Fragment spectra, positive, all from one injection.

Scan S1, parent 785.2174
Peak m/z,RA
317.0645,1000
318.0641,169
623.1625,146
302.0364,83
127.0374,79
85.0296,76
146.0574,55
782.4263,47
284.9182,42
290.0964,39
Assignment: C34H41O21+; most likely C34H40O21 as [M+H]+. No structure assigned. Estimated probability 0.92. RT 2.5 min.
Annotated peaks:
m/z 317.0645 C16H13O7+
m/z 284.9182 CHO17+
m/z 127.0374 C6H7O3+
m/z 85.0296 C4H5O2+

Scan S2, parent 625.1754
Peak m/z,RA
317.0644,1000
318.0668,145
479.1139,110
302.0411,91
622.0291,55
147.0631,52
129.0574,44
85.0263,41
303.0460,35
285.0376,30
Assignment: C28H32O16, [M+H]+: isorhamnetin-3-O-rutinoside or an isomer (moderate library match). c1cc(-c2oc3cc(O)cc(O)c3c(=O)c2OC2OC(COC3OC(C)C(O)C(O)C3O)C(O)C(O)C2O)cc(OC)c1O The isomer Isorhamnetin 3-O-neohesperidoside (COc1cc(-c2oc3cc(O)cc(O)c3c(=O)c2OC2OC(CO)C(O)C(O)C2OC2OC(C)C(O)C(O)C2O)ccc1O) fits about as well. Belongs to Flavonoids. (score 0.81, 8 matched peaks). RT 2.7 min.
Annotated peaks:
m/z 317.0644 C16H13O7+
m/z 285.0376 C15H9O6+

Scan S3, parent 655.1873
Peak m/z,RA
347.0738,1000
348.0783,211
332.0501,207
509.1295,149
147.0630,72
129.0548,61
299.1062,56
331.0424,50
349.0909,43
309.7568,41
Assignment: Ion formula C29H35O17+; adduct and structure open. Class: Flavonoids. Estimated probability 1.00. RT 2.7 min.
Annotated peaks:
m/z 509.1295 C23H25O13+ (loss of C6H10O4)
m/z 349.0909 C17H17O8+
m/z 347.0738 C17H15O8+
m/z 331.0424 C16H11O8+
m/z 299.1062 C21H15O2+
m/z 129.0548 C6H9O3+

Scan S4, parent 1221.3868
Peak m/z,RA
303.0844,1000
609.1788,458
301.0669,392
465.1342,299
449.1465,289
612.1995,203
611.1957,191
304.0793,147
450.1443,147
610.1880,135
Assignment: Ion formula C56H69O30+; adduct and structure open. Estimated probability 1.00. RT 2.8 min.
Chance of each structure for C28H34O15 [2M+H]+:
Hesperidin, COc1ccc(C2CC(=O)c3c(O)cc(OC4OC(COC5OC(C)C(O)C(O)C5O)C(O)C(O)C4O)cc3O2)cc1O (0.12)
Neohesperidin, COc1ccc(C2CC(=O)c3c(O)cc(OC4OC(CO)C(O)C(O)C4OC4OC(C)C(O)C(O)C4O)cc3O2)cc1O (0.03)
not listed (0.85)
Annotated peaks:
m/z 303.0844 C16H15O6+
m/z 301.0669 C16H13O6+

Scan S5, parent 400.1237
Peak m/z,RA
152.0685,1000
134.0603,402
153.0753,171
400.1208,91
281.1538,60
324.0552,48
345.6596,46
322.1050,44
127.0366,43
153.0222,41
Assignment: C17H22NO10+; most likely C17H21NO10 as [M+H]+. No structure assigned. Estimated probability 0.93. RT 2.9 min.
Chance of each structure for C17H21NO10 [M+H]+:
CNc1ccccc1C(=O)OC1OC(COC(=O)CC(=O)O)C(O)C(O)C1O (in silico) (0.14)
not listed (0.86)
Annotated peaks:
m/z 400.1208 C17H22NO10+ (precursor)
m/z 153.0753 C5H13O5+
m/z 152.0685 C8H10NO2+
m/z 134.0603 C8H8NO+

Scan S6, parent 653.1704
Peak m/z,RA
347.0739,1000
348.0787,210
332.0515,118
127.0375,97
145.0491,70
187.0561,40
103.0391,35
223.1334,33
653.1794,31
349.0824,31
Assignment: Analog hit: Spinacetin 3-gentiobioside | COc1cc(-c2oc3cc(O)c(OC)c(O)c3c(=O)c2OC2OC(COC3OC(CO)C(O)C(O)C3O)C(O)C(O)C2O)ccc1O | [M+H]+ | delta -18.0106 | -H2O. Ion formula C29H33O17+. The formula is firmer than the structure. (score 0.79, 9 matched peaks). RT 2.9 min.
Annotated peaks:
m/z 347.0739 C17H15O8+
m/z 145.0491 C6H9O4+
m/z 127.0375 C6H7O3+

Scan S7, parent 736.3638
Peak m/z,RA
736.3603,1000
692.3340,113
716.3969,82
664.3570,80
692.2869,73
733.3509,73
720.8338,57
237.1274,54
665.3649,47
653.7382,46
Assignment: C35H51N7NaO9+; most likely C35H51N7O9 as [M+Na]+. No structure assigned. Class: Carboxylic acids and derivatives. Another ion of the same compound would help confirm this. Estimated probability 0.92. RT 3.6 min.

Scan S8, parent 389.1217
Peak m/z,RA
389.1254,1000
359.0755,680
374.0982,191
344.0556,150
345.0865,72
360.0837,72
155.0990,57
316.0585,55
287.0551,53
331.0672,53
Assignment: C20H21O8+; most likely C20H20O8 as [M+H]+. No structure assigned. Class: Flavonoids. Estimated probability 0.93. RT 4.6 min.
Annotated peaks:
m/z 389.1254 C20H21O8+ (precursor)
m/z 359.0755 C18H15O8+ (loss of C2H6)
m/z 287.0551 C15H11O6+ (loss of C5H10O2)

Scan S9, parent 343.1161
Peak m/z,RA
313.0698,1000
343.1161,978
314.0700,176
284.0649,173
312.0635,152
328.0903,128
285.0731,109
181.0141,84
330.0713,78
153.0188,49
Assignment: C19H18O6, [M+H]+: 6-Demethoxytangeretin or an isomer (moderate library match). COc1ccc(-c2cc(=O)c3c(OC)cc(OC)c(OC)c3o2)cc1. (Phenylpropanoids and polyketides / Flavonoids). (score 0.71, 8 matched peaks). RT 4.9 min.
Annotated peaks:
m/z 343.1161 C19H19O6+ (precursor)
m/z 313.0698 C17H13O6+ (loss of C2H6)
m/z 285.0731 C16H13O5+ (loss of C3H6O)
m/z 181.0141 C8H5O5+ (loss of C11H14O)
m/z 153.0188 C7H5O4+ (loss of C12H14O2)

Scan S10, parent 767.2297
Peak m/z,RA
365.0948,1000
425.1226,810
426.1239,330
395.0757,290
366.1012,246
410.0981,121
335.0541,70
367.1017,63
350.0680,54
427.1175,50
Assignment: Ion formula C40H40NaO14+; adduct and structure open. Estimated probability 0.96. RT 5.3 min.
Chance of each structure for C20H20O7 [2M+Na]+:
Tangeritin, COc1ccc(-c2cc(=O)c3c(OC)c(OC)c(OC)c(OC)c3o2)cc1 (0.17)
not listed (0.83)

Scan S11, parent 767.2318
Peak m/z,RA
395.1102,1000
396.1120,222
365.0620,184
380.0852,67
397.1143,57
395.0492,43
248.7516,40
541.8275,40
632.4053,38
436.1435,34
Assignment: Ion formula C40H40NaO14+; adduct and structure open. Class: Flavonoids. Estimated probability 1.00. RT 5.7 min.

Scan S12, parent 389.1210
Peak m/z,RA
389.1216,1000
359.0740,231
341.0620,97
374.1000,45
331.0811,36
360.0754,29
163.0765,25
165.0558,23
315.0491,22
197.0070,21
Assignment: C20H20O8, [M+H]+: 5-Demethylnobiletin or an isomer (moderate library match). COc1ccc(-c2cc(=O)c3c(O)c(OC)c(OC)c(OC)c3o2)cc1OC. Compound class: Flavonoids. RT 6.0 min.
Annotated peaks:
m/z 389.1216 C20H21O8+ (precursor)
m/z 359.0740 C18H15O8+ (loss of C2H6)
m/z 341.0620 C18H13O7+ (loss of C2H8O)
m/z 331.0811 C17H15O7+ (loss of C3H6O)
m/z 197.0070 C8H5O6+ (loss of C12H16O2)

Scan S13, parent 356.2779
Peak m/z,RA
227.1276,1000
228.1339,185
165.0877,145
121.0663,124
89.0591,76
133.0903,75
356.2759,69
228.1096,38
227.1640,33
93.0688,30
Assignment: C20H38NO4+; most likely C20H34O4 as [M+NH4]+. No structure assigned. Class: Benzene and substituted derivatives. Estimated probability 0.96. RT 7.5 min.
Chance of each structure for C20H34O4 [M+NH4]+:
CC(C)(C)CC(C)(C)c1ccc(OCCOCCOCCO)cc1 (0.55)
not listed (0.45)
Annotated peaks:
m/z 356.2759 C20H38NO4+ (precursor)
m/z 227.1276 C12H19O4+ (loss of C8H19N)

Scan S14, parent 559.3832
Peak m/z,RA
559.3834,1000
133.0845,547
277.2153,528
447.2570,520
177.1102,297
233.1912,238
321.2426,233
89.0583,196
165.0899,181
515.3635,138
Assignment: C30H55O9+; most likely C30H54O9 as [M+H]+. No structure assigned. Estimated probability 0.91. RT 7.6 min.
Chance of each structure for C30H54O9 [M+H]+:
Anapoe-X-114, CC(C)(C)CC(C)(C)c1ccc(OCCOCCOCCOCCOCCOCCOCCOCCO)cc1 (0.46)
not listed (0.54)
Annotated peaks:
m/z 559.3834 C30H55O9+ (precursor)
m/z 447.2570 C22H39O9+ (loss of C8H16)
m/z 321.2426 C20H33O3+
m/z 277.2153 C18H29O2+
m/z 233.1912 C16H25O+
m/z 177.1102 C8H17O4+
m/z 165.0899 C10H13O2+
m/z 133.0845 C6H13O3+
m/z 89.0583 C4H9O2+

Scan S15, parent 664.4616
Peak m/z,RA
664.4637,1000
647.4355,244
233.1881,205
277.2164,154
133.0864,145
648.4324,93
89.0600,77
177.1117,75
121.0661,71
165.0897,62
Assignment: Ion formula C34H66NO11+; adduct and structure open. Class: Benzene and substituted derivatives. Estimated probability 0.99. RT 8.1 min.
Annotated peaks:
m/z 664.4637 C34H66NO11+ (precursor)
m/z 648.4324 C33H62NO11+ (loss of CH4)
m/z 647.4355 C34H63O11+ (loss of NH3)
m/z 277.2164 C18H29O2+
m/z 233.1881 C16H25O+
m/z 177.1117 C8H17O4+
m/z 165.0897 C10H13O2+
m/z 133.0864 C6H13O3+
m/z 89.0600 C4H9O2+

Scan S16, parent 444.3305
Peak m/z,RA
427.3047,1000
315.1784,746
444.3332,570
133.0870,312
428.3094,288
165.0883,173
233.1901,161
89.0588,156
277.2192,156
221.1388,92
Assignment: Ion formula C24H46NO6+; adduct and structure open. Class: Benzene and substituted derivatives. Estimated probability 1.00. RT 8.2 min.
Annotated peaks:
m/z 444.3332 C24H46NO6+ (precursor)
m/z 427.3047 C24H43O6+ (loss of NH3)
m/z 315.1784 C16H27O6+ (loss of C8H19N)
m/z 233.1901 C16H25O+

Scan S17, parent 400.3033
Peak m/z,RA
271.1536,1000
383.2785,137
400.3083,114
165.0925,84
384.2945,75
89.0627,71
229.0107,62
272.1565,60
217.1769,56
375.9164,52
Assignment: Ion formula C22H42NO5+; adduct and structure open. Estimated probability 0.93. RT 9.0 min.
Annotated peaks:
m/z 400.3083 C22H42NO5+ (precursor)
m/z 383.2785 C22H39O5+ (loss of NH3)
m/z 271.1536 C14H23O5+ (loss of C8H19N)

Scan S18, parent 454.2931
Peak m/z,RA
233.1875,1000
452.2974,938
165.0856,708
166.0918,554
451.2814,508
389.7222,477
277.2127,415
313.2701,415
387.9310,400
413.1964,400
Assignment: LPE 16:0, C21H44NO7P, [M+H]+; lysophosphatidylethanolamine by its class-specific fragments. Branching and the place of the chain on the backbone are not determined. RT 9.1 min.
Annotated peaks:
m/z 313.2701 C19H37O3+ (loss of C2H8NO4P)
m/z 277.2127 C18H29O2+ (loss of C3H16NO5P)
m/z 233.1875 C16H25O+

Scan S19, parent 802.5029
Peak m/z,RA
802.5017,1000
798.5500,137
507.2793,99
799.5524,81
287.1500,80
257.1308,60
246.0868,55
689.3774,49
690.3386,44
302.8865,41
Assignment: No confident match or formula. RT 10.2 min.

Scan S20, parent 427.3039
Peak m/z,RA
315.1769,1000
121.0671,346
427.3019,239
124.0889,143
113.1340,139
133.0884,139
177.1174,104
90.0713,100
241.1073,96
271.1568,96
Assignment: Ion formula C24H43O6+; adduct and structure open. Another ion of the same compound would help confirm this. Estimated probability 0.95. RT 11.2 min.
Annotated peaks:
m/z 427.3019 C24H43O6+ (precursor)
m/z 315.1769 C16H27O6+ (loss of C8H16)
m/z 241.1073 C12H17O5+ (loss of C12H26O)

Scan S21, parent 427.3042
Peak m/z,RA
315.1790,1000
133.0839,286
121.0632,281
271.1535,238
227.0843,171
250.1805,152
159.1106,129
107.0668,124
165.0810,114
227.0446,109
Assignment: Ion formula C24H43O6+; adduct and structure open. Another ion of the same compound would help confirm this. Estimated probability 0.95. RT 12.2 min.
Annotated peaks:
m/z 315.1790 C16H27O6+ (loss of C8H16)
m/z 271.1535 C14H23O5+ (loss of C10H20O)
m/z 121.0632 C8H9O+

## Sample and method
Source: Citrus sinensis
Instrument: maXis 4G
Sample metadata: material: leaf; extract: ethanol (100%)
Dataset: UCR citrus Bridal Sachet 3D leaf mapping
Accession: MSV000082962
